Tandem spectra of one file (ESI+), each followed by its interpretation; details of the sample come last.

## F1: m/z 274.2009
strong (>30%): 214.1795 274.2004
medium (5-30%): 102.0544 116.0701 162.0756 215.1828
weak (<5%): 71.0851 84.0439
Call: Composition C14H28NO4+; not identified further. tR 267 s.
Peak formulas, by exact mass: 102.0544 C4H8NO2+ (loss of C10H20O2); 116.0701 C5H10NO2+ (loss of C9H18O2); 162.0756 C6H12NO4+ (loss of C8H16); 214.1795 C12H24NO2+ (loss of C2H4O2); 274.2004 C14H28NO4+ (precursor)

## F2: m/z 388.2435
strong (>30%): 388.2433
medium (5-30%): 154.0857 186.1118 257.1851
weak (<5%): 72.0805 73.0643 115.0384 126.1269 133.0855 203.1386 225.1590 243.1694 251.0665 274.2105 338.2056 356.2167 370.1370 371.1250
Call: Composition C18H34N3O6+; not identified further. tR 150 s.
Peak formulas, by exact mass: 115.0384 C5H7O3+; 126.1269 C8H16N+; 133.0855 C6H13O3+; 154.0857 C8H12NO2+; 186.1118 C9H16NO3+; 203.1386 C9H19N2O3+ (loss of C9H15NO3); 225.1590 C12H21N2O2+ (loss of C6H13NO4); 243.1694 C12H23N2O3+ (loss of C6H11NO3); 257.1851 C13H25N2O3+ (loss of C5H9NO3); 274.2105 C13H28N3O3+ (loss of C5H6O3); 338.2056 C17H28N3O4+ (loss of CH6O2); 356.2167 C17H30N3O5+ (loss of CH4O); 388.2433 C18H34N3O6+ (precursor)

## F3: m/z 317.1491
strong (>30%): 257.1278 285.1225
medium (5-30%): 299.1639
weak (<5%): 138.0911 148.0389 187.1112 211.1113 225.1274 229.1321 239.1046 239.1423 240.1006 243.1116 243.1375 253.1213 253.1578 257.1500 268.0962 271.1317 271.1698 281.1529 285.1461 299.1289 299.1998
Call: C17H21N2O4+; most likely C17H20N2O4 as [M+H]+. No structure assigned. tR 371 s.
Peak formulas, by exact mass: 257.1278 C15H17N2O2+ (loss of C2H4O2); 285.1225 C16H17N2O3+ (loss of CH4O)
Chance of each structure for C17H20N2O4 [M+H]+: C=CC1=C(C)C(=CC2=C(C)C(CCC(=O)OC)C(=O)N2)NC1=O (in silico) (0.14); CCC1=C(C=C2NC(=O)C(C=CC(=O)OC)=C2C)NC(=O)C1C (in silico) (0.04); not listed (0.82)

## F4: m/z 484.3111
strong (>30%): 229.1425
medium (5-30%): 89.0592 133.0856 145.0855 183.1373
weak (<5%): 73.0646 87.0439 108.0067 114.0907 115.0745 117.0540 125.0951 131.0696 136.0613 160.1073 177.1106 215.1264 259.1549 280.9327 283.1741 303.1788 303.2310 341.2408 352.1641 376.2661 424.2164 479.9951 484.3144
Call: C22H46NO10+; most likely C22H42O10 as [M+NH4]+. No structure assigned. tR 420 s.
Peak formulas, by exact mass: 89.0592 C4H9O2+; 133.0856 C6H13O3+; 145.0855 C7H13O3+; 183.1373 C11H19O2+; 215.1264 C11H19O4+; 229.1425 C12H21O4+; 484.3144 C22H46NO10+ (precursor)
Chance of each structure for C22H42O10 [M+NH4]+: bis[2-[2-(2-hydroxyethoxy)ethoxy]ethyl] decanedioate, O=C(CCCCCCCCC(=O)OCCOCCOCCO)OCCOCCOCCO (0.20); O=C(O)CCCCCCCCC(=O)OCCOCCOCCOCCOCCOCCO (in silico) (0.14); not listed (0.66)

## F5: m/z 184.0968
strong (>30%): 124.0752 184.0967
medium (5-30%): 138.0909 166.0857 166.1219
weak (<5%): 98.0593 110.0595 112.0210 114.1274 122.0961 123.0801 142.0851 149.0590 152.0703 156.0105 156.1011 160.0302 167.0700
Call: Composition C9H14NO3+; not identified further. tR 209 s.
Peak formulas, by exact mass: 124.0752 C7H10NO+ (loss of C2H4O2); 138.0909 C8H12NO+ (loss of CH2O2); 166.0857 C9H12NO2+ (loss of H2O); 184.0967 C9H14NO3+ (precursor)

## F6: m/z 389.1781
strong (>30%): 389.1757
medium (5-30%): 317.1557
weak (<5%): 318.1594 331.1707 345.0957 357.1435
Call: C16H30NaO9+; most likely C16H30O9 as [M+Na]+. No structure assigned. Likely class: Carboxylic acids and derivatives. tR 291 s.
Peak formulas, by exact mass: 317.1557 C13H26NaO7+ (loss of C3H4O2); 331.1707 C14H28NaO7+ (loss of C2H2O2); 389.1757 C16H30NaO9+ (precursor)
Chance of each structure for C16H30O9 [M+Na]+: C=COCCOCCOCCOCCOCCOCCOCC(=O)O (0.15); not listed (0.85)

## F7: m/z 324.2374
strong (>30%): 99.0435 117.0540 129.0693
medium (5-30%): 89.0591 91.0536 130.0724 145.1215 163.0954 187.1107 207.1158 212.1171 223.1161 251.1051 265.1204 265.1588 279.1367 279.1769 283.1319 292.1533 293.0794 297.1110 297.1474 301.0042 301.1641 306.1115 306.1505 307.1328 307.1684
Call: C15H34NO6+; most likely C15H30O6 as [M+NH4]+. No structure assigned. tR 385 s.
Peak formulas, by exact mass: 89.0591 C4H9O2+; 91.0536 C7H7+; 99.0435 C5H7O2+; 117.0540 C5H9O3+; 129.0693 C10H9+ (loss of C5H25NO6); 145.1215 C8H17O2+ (loss of C7H17NO4); 163.0954 C7H15O4+ (loss of C8H19NO2); 223.1161 C9H19O6+ (loss of C6H15N)

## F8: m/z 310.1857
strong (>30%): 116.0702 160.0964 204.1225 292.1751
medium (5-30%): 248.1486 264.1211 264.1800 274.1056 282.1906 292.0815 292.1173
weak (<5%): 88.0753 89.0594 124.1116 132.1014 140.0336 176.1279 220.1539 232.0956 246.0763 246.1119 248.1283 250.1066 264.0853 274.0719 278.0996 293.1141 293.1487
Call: C13H28NO7+; most likely C13H27NO7 as [M+H]+. No structure assigned. tR 145 s.
Peak formulas, by exact mass: 88.0753 C4H10NO+; 116.0702 C5H10NO2+ (loss of C8H18O5); 132.1014 C6H14NO2+ (loss of C7H14O5); 160.0964 C7H14NO3+ (loss of C6H14O4); 176.1279 C8H18NO3+ (loss of C5H10O4); 204.1225 C9H18NO4+ (loss of C4H10O3); 220.1539 C10H22NO4+ (loss of C3H6O3); 248.1486 C11H22NO5+ (loss of C2H6O2); 264.1800 C12H26NO5+ (loss of CH2O2); 282.1906 C12H28NO6+ (loss of CO); 292.1751 C13H26NO6+ (loss of H2O)

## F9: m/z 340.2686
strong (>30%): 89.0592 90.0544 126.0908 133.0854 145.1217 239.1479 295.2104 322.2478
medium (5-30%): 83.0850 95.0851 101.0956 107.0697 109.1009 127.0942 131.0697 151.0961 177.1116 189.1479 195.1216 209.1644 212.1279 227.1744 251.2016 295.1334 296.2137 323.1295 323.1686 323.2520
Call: Composition C16H38NO6+; not identified further. tR 320 s.
Peak formulas, by exact mass: 83.0850 C6H11+; 89.0592 C4H9O2+; 95.0851 C7H11+; 101.0956 C6H13O+; 107.0697 C4H11O3+; 109.1009 C8H13+; 131.0697 C6H11O3+; 133.0854 C6H13O3+; 145.1217 C8H17O2+ (loss of C8H21NO4); 151.0961 C6H15O4+ (loss of C10H23NO2); 177.1116 C8H17O4+ (loss of C8H21NO2); 195.1216 C8H19O5+ (loss of C8H19NO); 239.1479 C10H23O6+ (loss of C6H15N); 295.2104 C14H31O6+ (loss of C2H7N)

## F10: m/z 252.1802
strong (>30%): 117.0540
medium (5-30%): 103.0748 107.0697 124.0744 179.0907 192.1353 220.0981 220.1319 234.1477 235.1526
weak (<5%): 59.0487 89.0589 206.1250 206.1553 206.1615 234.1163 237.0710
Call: C11H26NO5+; most likely C11H22O5 as [M+NH4]+. No structure assigned. tR 378 s.
Peak formulas, by exact mass: 89.0589 C4H9O2+ (loss of C7H17NO3); 103.0748 C5H11O2+ (loss of C6H15NO3); 107.0697 C4H11O3+ (loss of C7H15NO2); 117.0540 C5H9O3+ (loss of C6H17NO2); 179.0907 C7H15O5+ (loss of C4H11N); 235.1526 C11H23O5+ (loss of NH3)

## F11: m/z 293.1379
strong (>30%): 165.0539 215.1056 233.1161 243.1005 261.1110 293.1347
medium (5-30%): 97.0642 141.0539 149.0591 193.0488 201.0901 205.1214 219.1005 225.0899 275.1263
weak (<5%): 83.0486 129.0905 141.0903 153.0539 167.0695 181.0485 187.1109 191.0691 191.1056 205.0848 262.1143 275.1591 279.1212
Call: Composition C16H21O5+; not identified further. tR 429 s.
Peak formulas, by exact mass: 97.0642 C6H9O+ (loss of C10H12O4); 129.0905 C7H13O2+ (loss of C9H8O3); 141.0539 C7H9O3+ (loss of C9H12O2); 149.0591 C9H9O2+ (loss of C7H12O3); 165.0539 C9H9O3+ (loss of C7H12O2); 181.0485 C9H9O4+ (loss of C7H12O); 187.1109 C13H15O+ (loss of C3H6O4); 193.0488 C10H9O4+ (loss of C6H12O); 201.0901 C13H13O2+ (loss of C3H8O3); 205.1214 C13H17O2+ (loss of C3H4O3); 215.1056 C14H15O2+ (loss of C2H6O3); 219.1005 C13H15O3+ (loss of C3H6O2); 225.0899 C15H13O2+ (loss of CH8O3); 233.1161 C14H17O3+ (loss of C2H4O2); 243.1005 C15H15O3+ (loss of CH6O2); 261.1110 C15H17O4+ (loss of CH4O); 275.1263 C16H19O4+ (loss of H2O); 293.1347 C16H21O5+ (precursor)

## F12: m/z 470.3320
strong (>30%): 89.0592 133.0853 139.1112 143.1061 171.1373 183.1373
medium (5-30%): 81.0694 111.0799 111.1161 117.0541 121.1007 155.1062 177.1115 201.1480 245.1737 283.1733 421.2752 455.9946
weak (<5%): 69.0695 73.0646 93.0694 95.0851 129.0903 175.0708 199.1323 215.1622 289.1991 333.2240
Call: C22H48NO9+; most likely C22H44O9 as [M+NH4]+. No structure assigned. tR 445 s.
Peak formulas, by exact mass: 69.0695 C5H9+; 81.0694 C6H9+; 89.0592 C4H9O2+; 93.0694 C7H9+; 95.0851 C7H11+; 111.0799 C7H11O+; 111.1161 C8H15+; 117.0541 C5H9O3+; 121.1007 C9H13+; 129.0903 C7H13O2+; 133.0853 C6H13O3+; 139.1112 C9H15O+; 143.1061 C8H15O2+; 155.1062 C9H15O2+; 171.1373 C10H19O2+; 177.1115 C8H17O4+; 183.1373 C11H19O2+; 199.1323 C11H19O3+; 201.1480 C11H21O3+; 245.1737 C13H25O4+; 283.1733 C12H27O7+ (loss of C10H21NO2)

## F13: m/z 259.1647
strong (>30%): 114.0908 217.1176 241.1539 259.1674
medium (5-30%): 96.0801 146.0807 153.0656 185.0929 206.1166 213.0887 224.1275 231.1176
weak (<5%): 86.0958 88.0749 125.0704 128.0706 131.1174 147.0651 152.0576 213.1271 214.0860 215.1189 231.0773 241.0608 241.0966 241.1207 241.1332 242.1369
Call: C12H23N2O4+; most likely C12H22N2O4 as [M+H]+. No structure assigned. tR 150 s.
Peak formulas, by exact mass: 96.0801 C6H10N+ (loss of C6H13NO4); 114.0908 C6H12NO+ (loss of C6H11NO3); 131.1174 C6H15N2O+ (loss of C6H8O3); 146.0807 C6H12NO3+ (loss of C6H11NO); 206.1166 C12H16NO2+ (loss of 2 H2O + NH3); 217.1176 C9H17N2O4+ (loss of C3H6); 224.1275 C12H18NO3+ (loss of H2O + NH3); 241.1539 C12H21N2O3+ (loss of H2O)

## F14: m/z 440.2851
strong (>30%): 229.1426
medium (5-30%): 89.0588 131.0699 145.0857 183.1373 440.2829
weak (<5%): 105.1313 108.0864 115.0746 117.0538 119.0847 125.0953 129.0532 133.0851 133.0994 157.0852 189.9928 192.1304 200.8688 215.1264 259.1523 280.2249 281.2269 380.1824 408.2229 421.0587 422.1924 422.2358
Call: C20H42NO9+; most likely C20H38O9 as [M+NH4]+. No structure assigned. tR 414 s.
Peak formulas, by exact mass: 89.0588 C4H9O2+; 131.0699 C6H11O3+; 133.0851 C6H13O3+; 145.0857 C7H13O3+; 183.1373 C11H19O2+; 215.1264 C11H19O4+; 229.1426 C12H21O4+; 280.2249 C17H30NO2+ (loss of C3H12O7); 440.2829 C20H42NO9+ (precursor)
Chance of each structure for C20H38O9 [M+NH4]+: O=C(O)CCCCCCCCC(=O)OCCOCCOCCOCCOCCO (0.48); not listed (0.52)

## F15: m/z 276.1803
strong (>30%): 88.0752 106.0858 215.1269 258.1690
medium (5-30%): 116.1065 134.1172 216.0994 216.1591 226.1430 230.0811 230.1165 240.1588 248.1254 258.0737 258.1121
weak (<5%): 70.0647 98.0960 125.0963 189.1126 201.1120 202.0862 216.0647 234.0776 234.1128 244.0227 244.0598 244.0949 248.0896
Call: C13H26NO5+; most likely C13H25NO5 as [M+H]+. No structure assigned. tR 219 s.
Peak formulas, by exact mass: 88.0752 C4H10NO+ (loss of C9H16O4); 98.0960 C6H12N+ (loss of C7H14O5); 106.0858 C4H12NO2+ (loss of C9H14O3); 116.1065 C6H14NO+ (loss of C7H12O4); 134.1172 C6H16NO2+ (loss of C7H10O3); 215.1269 C11H19O4+ (loss of C2H7NO); 216.1591 C11H22NO3+ (loss of C2H4O2); 226.1430 C12H20NO3+ (loss of CH6O2); 240.1588 C13H22NO3+ (loss of 2 H2O); 258.1690 C13H24NO4+ (loss of H2O)
Chance of each structure for C13H25NO5 [M+H]+: O=C(O)CCCCCCCC(=O)OCCNCCO (in silico) (0.19); O=C(O)CCCCCCCC(=O)N(CCO)CCO (in silico) (0.05); not listed (0.76)

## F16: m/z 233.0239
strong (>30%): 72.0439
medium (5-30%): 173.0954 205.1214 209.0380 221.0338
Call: [M+H]+ of C9H10Cl2N2O: Diuron, CN(C)C(=O)Nc1ccc(Cl)c(Cl)c1. tR 419 s.
Peak formulas, by exact mass: 72.0439 C3H6NO+ (loss of C6H5Cl2N)
Chance of each structure for C9H10Cl2N2O [M+H]+: Diuron, CN(C)C(=O)Nc1ccc(Cl)c(Cl)c1 (0.94); not listed (0.06)

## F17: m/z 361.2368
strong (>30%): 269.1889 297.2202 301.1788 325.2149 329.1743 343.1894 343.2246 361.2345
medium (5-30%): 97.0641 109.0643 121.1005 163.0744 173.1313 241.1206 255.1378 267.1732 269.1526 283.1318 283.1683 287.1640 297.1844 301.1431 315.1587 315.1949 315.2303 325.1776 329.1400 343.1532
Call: Composition C22H33O4+; not identified further. tR 430 s.
Peak formulas, by exact mass: 97.0641 C6H9O+; 109.0643 C7H9O+; 121.1005 C9H13+; 163.0744 C10H11O2+ (loss of C12H22O2); 173.1313 C13H17+ (loss of C9H16O4); 267.1732 C19H23O+ (loss of C3H10O3); 269.1889 C19H25O+ (loss of C3H8O3); 283.1683 C19H23O2+ (loss of C3H10O2); 297.1844 C20H25O2+ (loss of C2H8O2); 297.2202 C21H29O+ (loss of CH2O2 + H2O); 301.1788 C19H25O3+ (loss of C3H8O); 315.1949 C20H27O3+ (loss of C2H6O); 315.2303 C21H31O2+ (loss of CH2O2); 325.2149 C22H29O2+ (loss of 2 H2O); 343.2246 C22H31O3+ (loss of H2O); 361.2345 C22H33O4+ (precursor)

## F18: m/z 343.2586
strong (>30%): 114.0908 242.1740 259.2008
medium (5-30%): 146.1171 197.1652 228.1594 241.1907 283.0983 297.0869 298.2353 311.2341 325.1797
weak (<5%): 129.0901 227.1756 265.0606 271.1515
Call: C18H35N2O4+; most likely C18H34N2O4 as [M+H]+. No structure assigned. tR 364 s.
Peak formulas, by exact mass: 114.0908 C6H12NO+; 129.0901 C7H13O2+; 146.1171 C7H16NO2+ (loss of C11H19NO2); 241.1907 C13H25N2O2+ (loss of C5H10O2); 242.1740 C13H24NO3+ (loss of C5H11NO); 259.2008 C13H27N2O3+ (loss of C5H8O)

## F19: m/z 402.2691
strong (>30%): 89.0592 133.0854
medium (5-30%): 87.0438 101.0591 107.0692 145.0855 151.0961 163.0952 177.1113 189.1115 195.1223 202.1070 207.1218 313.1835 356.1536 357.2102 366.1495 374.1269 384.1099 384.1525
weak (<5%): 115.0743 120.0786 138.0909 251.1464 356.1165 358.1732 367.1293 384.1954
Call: Composition C17H40NO9+; not identified further. tR 165 s.
Peak formulas, by exact mass: 87.0438 C4H7O2+; 89.0592 C4H9O2+; 101.0591 C5H9O2+; 107.0692 C4H11O3+; 133.0854 C6H13O3+; 145.0855 C7H13O3+; 151.0961 C6H15O4+; 163.0952 C7H15O4+; 177.1113 C8H17O4+; 189.1115 C9H17O4+; 195.1223 C8H19O5+; 202.1070 C9H16NO4+; 207.1218 C9H19O5+ (loss of C8H21NO4); 313.1835 C13H29O8+ (loss of C4H11NO); 357.2102 C15H33O9+ (loss of C2H7N)

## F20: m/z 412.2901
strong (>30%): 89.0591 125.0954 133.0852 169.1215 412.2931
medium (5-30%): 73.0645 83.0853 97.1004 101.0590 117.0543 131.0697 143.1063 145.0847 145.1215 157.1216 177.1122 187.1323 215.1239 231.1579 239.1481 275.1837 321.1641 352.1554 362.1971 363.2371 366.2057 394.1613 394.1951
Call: C19H42NO8+; most likely C19H38O8 as [M+NH4]+. No structure assigned. tR 400 s.
Peak formulas, by exact mass: 73.0645 C4H9O+; 83.0853 C6H11+; 89.0591 C4H9O2+; 97.1004 C7H13+; 101.0590 C5H9O2+; 117.0543 C5H9O3+; 125.0954 C8H13O+; 131.0697 C6H11O3+; 133.0852 C6H13O3+; 143.1063 C8H15O2+; 145.0847 C7H13O3+; 145.1215 C8H17O2+; 157.1216 C9H17O2+; 169.1215 C10H17O2+; 177.1122 C8H17O4+; 187.1323 C10H19O3+; 239.1481 C10H23O6+ (loss of C9H19NO2); 363.2371 C18H35O7+ (loss of CH7NO); 412.2931 C19H42NO8+ (precursor)

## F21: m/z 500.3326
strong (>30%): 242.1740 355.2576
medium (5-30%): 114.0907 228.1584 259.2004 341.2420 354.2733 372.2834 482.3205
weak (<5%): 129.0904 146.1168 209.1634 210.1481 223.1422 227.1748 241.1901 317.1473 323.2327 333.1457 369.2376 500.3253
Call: C25H46N3O7+; most likely C25H45N3O7 as [M+H]+. No structure assigned. tR 303 s.
Peak formulas, by exact mass: 114.0907 C6H12NO+; 228.1584 C12H22NO3+; 241.1901 C13H25N2O2+; 242.1740 C13H24NO3+; 259.2004 C13H27N2O3+; 341.2420 C18H33N2O4+ (loss of C7H13NO3); 354.2733 C19H36N3O3+ (loss of C6H10O4); 355.2576 C19H35N2O4+ (loss of C6H11NO3); 372.2834 C19H38N3O4+ (loss of C6H8O3); 482.3205 C25H44N3O6+ (loss of H2O); 500.3253 C25H46N3O7+ (precursor)

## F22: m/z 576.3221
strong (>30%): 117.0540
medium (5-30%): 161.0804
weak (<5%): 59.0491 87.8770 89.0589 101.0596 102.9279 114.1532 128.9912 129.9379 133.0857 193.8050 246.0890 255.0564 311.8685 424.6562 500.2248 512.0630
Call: C24H50NO14+; most likely C24H46O14 as [M+NH4]+. No structure assigned. tR 315 s.
Peak formulas, by exact mass: 59.0491 C3H7O+; 117.0540 C5H9O3+; 161.0804 C7H13O4+
Chance of each structure for C24H46O14 [M+NH4]+: O=C(O)CCOCCOCCOCCOCCOCCOCCOCCOCCOCCOCCC(=O)O (0.24); COC(=O)COCCOCCOCCOCCOCCOCCOCCOCCOCCOCC(=O)OC (0.22); not listed (0.54)

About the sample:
Source given for the study: environmental samples
Acquired on: LTQ Orbitrap Elite
Material: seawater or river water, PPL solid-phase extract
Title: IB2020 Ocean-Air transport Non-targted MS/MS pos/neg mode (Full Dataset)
